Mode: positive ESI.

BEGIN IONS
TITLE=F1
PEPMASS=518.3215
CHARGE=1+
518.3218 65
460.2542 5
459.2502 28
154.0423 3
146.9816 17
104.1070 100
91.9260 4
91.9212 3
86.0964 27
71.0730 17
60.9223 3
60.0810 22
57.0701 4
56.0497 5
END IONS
[M+Na]+ of C24H50NO7P. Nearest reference: LPC 16:0; the fit is partial. Branching and the place of the chain on the backbone are not determined. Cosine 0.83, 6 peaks. Retention 870 s.
Peak assignments: 518.3218 = C24H50NNaO7P+ precursor; 146.9816 = C2H5NaO4P+; 104.1070 = C5H14NO+; 86.0964 = C5H12N+; 60.0810 = C3H10N+; 57.0701 = C4H9+

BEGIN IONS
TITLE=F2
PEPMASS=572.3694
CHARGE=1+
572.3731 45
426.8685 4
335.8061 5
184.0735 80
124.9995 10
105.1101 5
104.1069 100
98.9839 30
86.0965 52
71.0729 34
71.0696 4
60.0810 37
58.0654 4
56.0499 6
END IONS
Level 3: LPC 22:4 | C30H54NO7P | [M+H]+. The chain is known only by its carbons and double bonds. Retention 872 s.
Peak assignments: 572.3731 = C30H55NO7P+ precursor; 184.0735 = C5H15NO4P+; 124.9995 = C2H6O4P+; 104.1069 = C5H14NO+; 98.9839 = H4O4P+; 86.0965 = C5H12N+; 60.0810 = C3H10N+; 58.0654 = C3H8N+; 56.0499 = C3H6N+

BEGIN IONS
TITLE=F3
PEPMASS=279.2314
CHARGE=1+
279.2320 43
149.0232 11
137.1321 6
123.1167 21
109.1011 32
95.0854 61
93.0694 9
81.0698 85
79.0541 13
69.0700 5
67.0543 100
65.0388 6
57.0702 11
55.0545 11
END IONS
Ion formula C18H31O2+; adduct and structure open. Likely class: Fatty Acyls. (p = 1.00). Retention 873 s.
Peak assignments: 279.2320 = C18H31O2+ precursor; 137.1321 = C10H17+; 123.1167 = C9H15+; 109.1011 = C8H13+; 95.0854 = C7H11+; 93.0694 = C7H9+; 81.0698 = C6H9+; 79.0541 = C6H7+; 69.0700 = C5H9+; 67.0543 = C5H7+; 65.0388 = C5H5+; 57.0702 = C4H9+; 55.0545 = C4H7+

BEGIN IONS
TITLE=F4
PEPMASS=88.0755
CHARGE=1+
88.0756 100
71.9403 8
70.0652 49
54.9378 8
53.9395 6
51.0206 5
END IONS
Likely formula C4H9NO ([M+H]+, ion C4H10NO+). (p = 0.96). Retention 874 s.
Chance of each structure for C4H9NO [M+H]+: Morpholine, C1COCCN1, p=25%; 2-(1-Aziridinyl)ethanol, OCCN1CC1, p=8%; 3-aminobutan-2-one, CC(=O)C(C)N, p=3%; none of these, p=64%
Peak assignments: 88.0756 = C4H10NO+ precursor; 70.0652 = C4H8N+ (H2O lost)

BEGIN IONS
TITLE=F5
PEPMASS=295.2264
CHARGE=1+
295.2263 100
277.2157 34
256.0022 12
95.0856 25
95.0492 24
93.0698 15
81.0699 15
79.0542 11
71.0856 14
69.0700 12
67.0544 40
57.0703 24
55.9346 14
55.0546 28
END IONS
Ion formula C18H31O3+; adduct and structure open. (p = 0.99). Retention 878 s.
Peak assignments: 295.2263 = C18H31O3+ precursor; 277.2157 = C18H29O2+ (H2O lost); 95.0856 = C7H11+; 95.0492 = C6H7O+; 93.0698 = C7H9+; 81.0699 = C6H9+; 79.0542 = C6H7+; 71.0856 = C5H11+; 69.0700 = C5H9+; 67.0544 = C5H7+; 57.0703 = C4H9+; 55.0546 = C4H7+

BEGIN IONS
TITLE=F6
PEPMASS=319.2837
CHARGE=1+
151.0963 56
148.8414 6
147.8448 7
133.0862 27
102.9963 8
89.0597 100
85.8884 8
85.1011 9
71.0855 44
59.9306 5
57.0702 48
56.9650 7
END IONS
[M+H]+ of Triethylene Glycol Monododecyl Ether (C18H38O4); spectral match. CCCCCCCCCCCCOCCOCCOCCO Chain isomers are possible. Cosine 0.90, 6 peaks. Retention 880 s.
Peak assignments: 151.0963 = C6H15O4+; 85.1011 = C6H13+; 71.0855 = C5H11+; 57.0702 = C4H9+

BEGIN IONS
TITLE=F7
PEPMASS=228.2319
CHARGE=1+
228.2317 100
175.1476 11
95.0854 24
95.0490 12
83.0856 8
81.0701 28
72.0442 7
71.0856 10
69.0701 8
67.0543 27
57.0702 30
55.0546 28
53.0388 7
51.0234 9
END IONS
Likely formula C14H29NO ([M+H]+, ion C14H30NO+). (p = 0.84). Retention 884 s.
Chance of each structure for C14H29NO [M+H]+: 14-aminotetradecan-2-one, CC(=O)CCCCCCCCCCCCN, p=6%; Tetradecanamide, CCCCCCCCCCCCCC(N)=O, p=4%; none of these, p=90%
Peak assignments: 228.2317 = C14H30NO+ precursor; 95.0854 = C7H11+; 83.0856 = C6H11+; 81.0701 = C6H9+; 72.0442 = C3H6NO+; 71.0856 = C5H11+; 69.0701 = C5H9+; 67.0543 = C5H7+; 57.0702 = C4H9+; 55.0546 = C4H7+; 53.0388 = C4H5+; 51.0234 = C4H3+

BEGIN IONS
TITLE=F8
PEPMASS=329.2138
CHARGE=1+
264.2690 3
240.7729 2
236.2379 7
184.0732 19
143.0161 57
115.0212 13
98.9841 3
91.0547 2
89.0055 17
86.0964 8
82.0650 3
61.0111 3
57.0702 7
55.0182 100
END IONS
Ion formula C18H33O3S+; adduct and structure open. This ion alone may not settle the call. (p = 0.96). Retention 892 s.
Peak assignments: 143.0161 = C6H7O2S+; 115.0212 = C5H7OS+; 89.0055 = C3H5OS+; 57.0702 = C4H9+; 55.0182 = C3H3O+

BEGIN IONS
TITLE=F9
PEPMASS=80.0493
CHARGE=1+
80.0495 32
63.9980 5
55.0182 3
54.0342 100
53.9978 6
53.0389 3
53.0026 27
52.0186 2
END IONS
Ion formula C5H6N+; adduct and structure open. (p = 0.99). Retention 895 s.
Peak assignments: 80.0495 = C5H6N+ precursor; 54.0342 = C3H4N+ (C2H2 lost)

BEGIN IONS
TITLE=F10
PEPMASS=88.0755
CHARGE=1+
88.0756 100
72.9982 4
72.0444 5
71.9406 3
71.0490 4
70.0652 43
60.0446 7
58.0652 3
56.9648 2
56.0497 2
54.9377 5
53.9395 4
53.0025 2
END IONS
Likely formula C4H9NO ([M+H]+, ion C4H10NO+). (p = 0.99). Retention 897 s.
Chance of each structure for C4H9NO [M+H]+: Butyramide, CCCC(N)=O, p=36%; Isobutyramide, CC(C)C(N)=O, p=18%; none of these, p=46%
Peak assignments: 88.0756 = C4H10NO+ precursor; 72.0444 = C3H6NO+ (CH4 lost); 71.0490 = C4H7O+ (NH3 lost); 70.0652 = C4H8N+ (H2O lost); 60.0446 = C2H6NO+ (C2H4 lost); 58.0652 = C3H8N+ (CH2O lost)

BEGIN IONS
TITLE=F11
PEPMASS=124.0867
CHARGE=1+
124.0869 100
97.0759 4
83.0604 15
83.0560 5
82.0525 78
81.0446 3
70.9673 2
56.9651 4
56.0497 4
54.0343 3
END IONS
Ion formula C6H10N3+; adduct and structure open. (p = 0.99). Retention 898 s.
Peak assignments: 124.0869 = C6H10N3+ precursor; 97.0759 = C5H9N2+ (HCN lost); 83.0604 = C4H7N2+ (C2H3N lost); 81.0446 = C4H5N2+ (C2H5N lost); 56.0497 = C3H6N+ (C3H4N2 lost)

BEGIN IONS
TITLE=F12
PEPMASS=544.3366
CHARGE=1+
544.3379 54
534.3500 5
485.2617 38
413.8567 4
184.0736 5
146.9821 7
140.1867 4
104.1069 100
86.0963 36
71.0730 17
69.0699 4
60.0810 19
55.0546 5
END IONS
Likely formula C26H52NO7P ([M+Na]+, ion C26H52NNaO7P+). (p = 0.97). Retention 898 s.
Peak assignments: 544.3379 = C26H52NNaO7P+ precursor; 485.2617 = C23H43NaO7P+ (C3H9N lost); 146.9821 = C2H5NaO4P+; 104.1069 = C5H14NO+; 86.0963 = C5H12N+; 60.0810 = C3H10N+; 55.0546 = C4H7+

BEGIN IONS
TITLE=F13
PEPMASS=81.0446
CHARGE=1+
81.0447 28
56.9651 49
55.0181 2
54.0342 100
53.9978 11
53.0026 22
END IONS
Ion formula C4H5N2+; adduct and structure open. May be an in-source fragment. (p = 0.91). Retention 900 s.
Peak assignments: 81.0447 = C4H5N2+ precursor; 54.0342 = C3H4N+ (HCN lost)

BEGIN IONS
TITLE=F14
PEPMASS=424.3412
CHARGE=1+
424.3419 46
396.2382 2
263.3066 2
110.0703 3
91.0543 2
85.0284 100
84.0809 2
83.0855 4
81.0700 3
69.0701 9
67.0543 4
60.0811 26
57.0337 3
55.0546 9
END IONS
Ion formula C25H46NO4+; adduct and structure open. (p = 1.00). Retention 901 s.
Peak assignments: 424.3419 = C25H46NO4+ precursor; 85.0284 = C4H5O2+; 69.0701 = C5H9+; 67.0543 = C5H7+; 60.0811 = C3H10N+; 55.0546 = C4H7+

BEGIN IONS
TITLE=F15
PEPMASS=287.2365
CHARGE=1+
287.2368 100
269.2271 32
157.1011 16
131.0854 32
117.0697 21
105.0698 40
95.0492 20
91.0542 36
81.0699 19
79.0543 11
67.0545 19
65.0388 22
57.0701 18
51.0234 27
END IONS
Ion formula C20H31O+; adduct and structure open. (p = 1.00). Retention 902 s.
Peak assignments: 287.2368 = C20H31O+ precursor; 269.2271 = C20H29+ (H2O lost); 157.1011 = C12H13+; 131.0854 = C10H11+; 117.0697 = C9H9+; 105.0698 = C8H9+; 95.0492 = C6H7O+; 91.0542 = C7H7+; 81.0699 = C6H9+; 79.0543 = C6H7+; 67.0545 = C5H7+; 65.0388 = C5H5+; 57.0701 = C4H9+; 51.0234 = C4H3+

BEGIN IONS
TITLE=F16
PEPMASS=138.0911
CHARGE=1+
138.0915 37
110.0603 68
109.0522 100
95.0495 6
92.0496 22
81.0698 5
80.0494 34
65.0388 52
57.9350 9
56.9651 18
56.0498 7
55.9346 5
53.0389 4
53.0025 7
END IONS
Likely formula C8H11NO ([M+H]+, ion C8H12NO+). Likely class: Phenol ethers. (p = 0.99). Retention 908 s.
Chance of each structure for C8H11NO [M+H]+: o-phenetidine, CCOc1ccccc1N, p=50%; p-phenetidine, CCOc1ccc(N)cc1, p=11%; none of these, p=39%
Peak assignments: 138.0915 = C8H12NO+ precursor; 110.0603 = C6H8NO+ (C2H4 lost); 109.0522 = C6H7NO+•; 95.0495 = C6H7O+ (C2H5N lost); 92.0496 = C6H6N+ (C2H6O lost); 81.0698 = C6H9+ (C2H3NO lost); 80.0494 = C5H6N+ (C3H6O lost); 65.0388 = C5H5+ (C3H7NO lost); 56.0498 = C3H6N+ (C5H6O lost); 53.0389 = C4H5+ (C4H7NO lost); 53.0025 = C3HO+ (C5H11N lost)

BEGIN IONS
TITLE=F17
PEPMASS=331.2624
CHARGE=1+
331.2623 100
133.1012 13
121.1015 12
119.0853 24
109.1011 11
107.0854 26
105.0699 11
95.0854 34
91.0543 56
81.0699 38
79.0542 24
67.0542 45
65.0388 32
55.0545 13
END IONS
Ion formula C22H35O2+; adduct and structure open. (p = 1.00). Retention 910 s.
Peak assignments: 331.2623 = C22H35O2+ precursor; 133.1012 = C10H13+; 121.1015 = C9H13+; 119.0853 = C9H11+; 109.1011 = C8H13+; 107.0854 = C8H11+; 105.0699 = C8H9+; 95.0854 = C7H11+; 91.0543 = C7H7+; 81.0699 = C6H9+; 79.0542 = C6H7+; 67.0542 = C5H7+; 65.0388 = C5H5+; 55.0545 = C4H7+

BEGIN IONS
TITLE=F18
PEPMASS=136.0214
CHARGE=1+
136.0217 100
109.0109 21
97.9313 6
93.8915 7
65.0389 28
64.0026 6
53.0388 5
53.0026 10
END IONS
Ion formula C7H6NS+; adduct and structure open. (p = 1.00). Retention 911 s.
Peak assignments: 136.0217 = C7H6NS+ precursor; 109.0109 = C6H5S+ (HCN lost); 65.0389 = C5H5+ (C2HNS lost)

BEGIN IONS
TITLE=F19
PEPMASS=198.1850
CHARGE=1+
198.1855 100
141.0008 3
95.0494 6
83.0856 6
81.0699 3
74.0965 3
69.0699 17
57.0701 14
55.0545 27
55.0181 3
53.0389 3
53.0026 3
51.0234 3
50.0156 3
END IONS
Likely formula C12H23NO ([M+H]+, ion C12H24NO+). (p = 0.99). Retention 912 s.
Chance of each structure for C12H23NO [M+H]+: Azacyclotridecan-2-one, O=C1CCCCCCCCCCCN1, p=31%; none of these, p=69%
Peak assignments: 198.1855 = C12H24NO+ precursor; 95.0494 = C6H7O+; 83.0856 = C6H11+; 81.0699 = C6H9+; 74.0965 = C4H12N+; 69.0699 = C5H9+; 57.0701 = C4H9+; 55.0545 = C4H7+; 55.0181 = C3H3O+; 53.0389 = C4H5+; 53.0026 = C3HO+; 51.0234 = C4H3+; 50.0156 = C4H2+•

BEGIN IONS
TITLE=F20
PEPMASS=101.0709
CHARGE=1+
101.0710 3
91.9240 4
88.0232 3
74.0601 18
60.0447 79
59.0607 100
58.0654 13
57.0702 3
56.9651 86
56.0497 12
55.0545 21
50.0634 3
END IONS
Ion formula C4H9N2O+; adduct and structure open. (p = 0.95). Retention 913 s.
Peak assignments: 101.0710 = C4H9N2O+ precursor; 74.0601 = C3H8NO+ (HCN lost); 60.0447 = C2H6NO+ (C2H3N lost); 59.0607 = C2H7N2+ (C2H2O lost); 58.0654 = C3H8N+ (HNCO lost); 56.0497 = C3H6N+ (CH3NO lost)

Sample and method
Organism: Homo sapiens
Mass spectrometer: Q Exactive
Clinical group: first episode psychosis
Material: plasma
Project: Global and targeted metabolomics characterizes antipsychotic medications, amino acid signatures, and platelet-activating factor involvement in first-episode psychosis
